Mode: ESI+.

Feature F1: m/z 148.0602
(84.0443, 100%) [C4H6NO+ loss of CH2O2 + H2O]
(56.0498, 41%) [C3H6N+ loss of C2H4O4]
(130.0499, 29%) [C5H8NO3+ loss of H2O]
(102.0550, 14%) [C4H8NO2+ loss of CH2O2]
(84.0809, 9%)
(85.0477, 6%)
(148.0602, 2%) [C5H10NO4+ precursor]
(53.0025, 2%)
(56.9652, 2%)
(101.0708, 2%)
(67.0543, 2%)
(131.0531, 1%)
ID: Best structure, with high confidence: glutamic acid, NC(CCC(=O)O)C(=O)O (C5H9NO4, [M+H]+). Class: Carboxylic acids and derivatives. Estimated probability 0.92. tR 78 s.
Chance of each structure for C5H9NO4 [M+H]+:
  glutamic acid, NC(CCC(=O)O)C(=O)O (92%)
  something else (8%)

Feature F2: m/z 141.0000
(51.0233, 100%) [C4H3+ loss of C2H2O2S]
(95.0491, 96%)
(53.0389, 63%) [C4H5+ loss of C2O2S]
(50.0155, 57%) [C4H2+•]
(95.0601, 32%)
(105.0447, 16%)
(77.0386, 16%) [C6H5+ phenyl]
(56.9651, 6%)
(53.0026, 5%) [C3HO+ loss of C3H4OS]
(68.0495, 5%)
(65.0023, 4%) [C4HO+ loss of C2H4OS]
(96.0678, 4%)
(55.9458, 4%)
(54.0342, 4%)
(52.0266, 3%)
(81.0333, 3%)
(81.0572, 3%)
(54.0423, 3%)
(54.9378, 3%)
(96.0526, 3%)
ID: Best structure, with high confidence: Benzenesulfonic acid, O=S(=O)(O)c1ccccc1 (C6H6O3S, [M+H-H2O]+). Estimated probability 0.93. tR 79 s.
Chance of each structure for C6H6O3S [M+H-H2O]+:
  Benzenesulfonic acid, O=S(=O)(O)c1ccccc1 (93%)
  something else (7%)

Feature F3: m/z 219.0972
(90.0549, 100%) [C3H8NO2+]
(84.0443, 100%) [C4H6NO+]
(51.0233, 35%)
(130.0497, 28%) [C5H8NO3+ loss of C3H7NO2]
(95.0492, 26%)
(53.0390, 23%)
(156.0655, 23%) [C7H10NO3+ loss of CH5NO2]
(219.0974, 20%) [C8H15N2O5+ precursor]
(56.0497, 20%) [C3H6N+]
(50.0156, 16%)
(202.0707, 9%) [C8H12NO5+ loss of NH3]
(141.0003, 9%)
(84.0807, 6%) [C5H10N+]
(105.0448, 6%)
(91.9227, 5%)
(82.0652, 5%) [C5H8N+]
(66.0768, 4%)
(200.8828, 4%)
(104.0059, 4%)
(57.0529, 4%)
ID: Formula C8H14N2O5, ion [M+H]+. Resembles Gamma-Glutamylalanine (C(=O)(O)C(N)CCC(=O)NC(C)C(=O)O) but not peak for peak; possibly an isomer. tR 81 s.

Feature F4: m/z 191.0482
(88.0215, 100%) [C3H6NS+]
(58.9953, 25%) [C2H3S+]
(56.0498, 19%) [C3H6N+]
(58.0654, 11%) [C3H8N+]
(56.9650, 11%)
(57.9875, 9%)
(76.0393, 9%) [C2H6NO2+]
(76.0216, 9%) [C2H6NS+]
(191.0483, 8%) [C6H11N2O3S+ precursor]
(103.0582, 8%) [C5H11S+ loss of CN2O3]
(57.0531, 8%)
(102.0549, 8%) [C4H8NO2+ loss of C2H3NOS]
(61.0109, 6%) [C2H5S+]
(174.0219, 5%) [C6H8NO3S+ loss of NH3]
(146.0445, 4%)
(116.0708, 4%) [C5H10NO2+ loss of CHNOS]
(74.9996, 4%)
(60.0447, 3%)
(70.0652, 3%)
(138.0341, 2%)
(146.0268, 2%)
(89.0250, 2%)
ID: C6H11N2O3S+; most likely C6H10N2O3S as [M+H]+. No structure assigned. Estimated probability 0.95. tR 92 s.
Chance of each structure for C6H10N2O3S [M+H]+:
  2-[[(4R)-1,3-thiazolidine-4-carbonyl]amino]acetic acid, O=C(O)CNC(=O)C1CSCN1 (in silico) (22%)
  something else (78%)

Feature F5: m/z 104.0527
(61.0109, 100%) [C2H5S+ loss of C2H5N]
(56.0498, 48%) [C3H6N+ loss of CH4S]
(56.9650, 14%)
(72.0807, 14%) [C4H10N+ loss of S]
(58.0654, 4%)
(91.9247, 3%)
(62.0142, 2%)
(51.0234, 2%)
(87.1045, 2%)
(85.9813, 2%)
(67.9111, 2%)
(52.0123, 1%)
(58.9951, 1%)
ID: C4H10NS+; most likely C4H9NS as [M+H]+. No structure assigned. Estimated probability 0.92. tR 101 s.
Chance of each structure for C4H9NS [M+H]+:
  CSCCC=N (in silico) (17%)
  1-(methylsulfanylmethyl)aziridine, CSCN1CC1 (10%)
  N-(methylsulfanylmethyl)ethenamine, C=CNCSC (5%)
  something else (68%)

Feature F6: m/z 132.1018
(114.0912, 100%) [C6H12NO+ loss of H2O]
(69.0699, 96%) [C5H9+ loss of CH5NO2]
(55.0546, 28%) [C4H7+ loss of C2H7NO2]
(79.0541, 27%) [C6H7+ loss of 2 H2O + NH3]
(132.1018, 26%) [C6H14NO2+ precursor]
(53.0025, 23%)
(73.0648, 22%) [C4H9O+ loss of C2H5NO]
(96.0808, 21%) [C6H10N+ loss of 2 H2O]
(87.0264, 18%)
(61.0109, 18%)
(85.0478, 14%)
(97.0649, 14%) [C6H9O+ loss of H2O + NH3]
(53.0389, 8%)
(115.0755, 7%) [C6H11O2+ loss of NH3]
(55.9347, 6%)
(55.0181, 6%)
(56.9651, 6%)
(72.9371, 5%)
(84.0446, 4%)
(97.0072, 4%)
(84.0807, 4%) [C5H10N+ loss of CH4O2]
(68.0494, 4%) [C4H6N+ loss of C2H8O2]
ID: Level 3: C6H13NO2 | [M+H]+ | Aminocaproic acid or isomer | NCCCCCC(=O)O. tR 101 s.

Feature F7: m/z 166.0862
(166.0861, 100%) [C9H12NO2+ precursor]
(121.0886, 70%) [C8H11N+•]
(120.0806, 29%) [C8H10N+ loss of CH2O2]
(56.9651, 21%)
(51.0233, 21%) [C4H3+]
(50.0155, 17%) [C4H2+•]
(79.0541, 6%) [C6H7+ loss of C3H5NO2]
(122.0919, 5%)
(106.0649, 4%) [C7H8N+ loss of C2H4O2]
(56.0497, 4%) [C3H6N+]
(107.0726, 4%)
(84.9595, 4%)
(53.0025, 3%) [C3HO+]
(148.0751, 2%)
(74.0235, 2%)
(95.0492, 2%)
(53.0389, 2%)
(63.0232, 1%)
(57.0700, 1%)
(70.0649, 1%)
(109.0586, 1%)
(62.0154, 1%)
ID: C9H12NO2+; most likely C9H11NO2 as [M+H]+. No structure assigned. Estimated probability 0.92. tR 104 s.

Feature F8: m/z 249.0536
(58.9952, 100%) [C2H3S+]
(203.0483, 78%) [C7H11N2O3S+ loss of CH2O2]
(100.0214, 73%) [C4H6NS+]
(57.9875, 40%)
(116.0165, 28%) [C4H6NOS+]
(56.9651, 20%)
(249.0540, 18%) [C8H13N2O5S+ precursor]
(146.0271, 9%) [C5H8NO2S+]
(88.0395, 7%) [C3H6NO2+]
(56.0497, 6%) [C3H6N+]
(162.0224, 6%) [C5H8NO3S+ loss of C3H5NO2]
(76.0389, 6%) [C2H6NO2+]
(204.0518, 5%)
ID: C8H13N2O5S+; most likely C8H12N2O5S as [M+H]+. No structure assigned. Estimated probability 0.99. tR 105 s.
Chance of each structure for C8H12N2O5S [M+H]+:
  O=C(O)CNC(=O)C1CSCC(C(=O)O)N1 (in silico) (9%)
  CC1(C(=O)O)NC(C(=O)NCC(=O)O)CS1 (in silico) (8%)
  something else (83%)

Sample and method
Organism: Homo sapiens
Instrument: Q Exactive
Sample: clinical group: first episode psychosis; material: plasma
Data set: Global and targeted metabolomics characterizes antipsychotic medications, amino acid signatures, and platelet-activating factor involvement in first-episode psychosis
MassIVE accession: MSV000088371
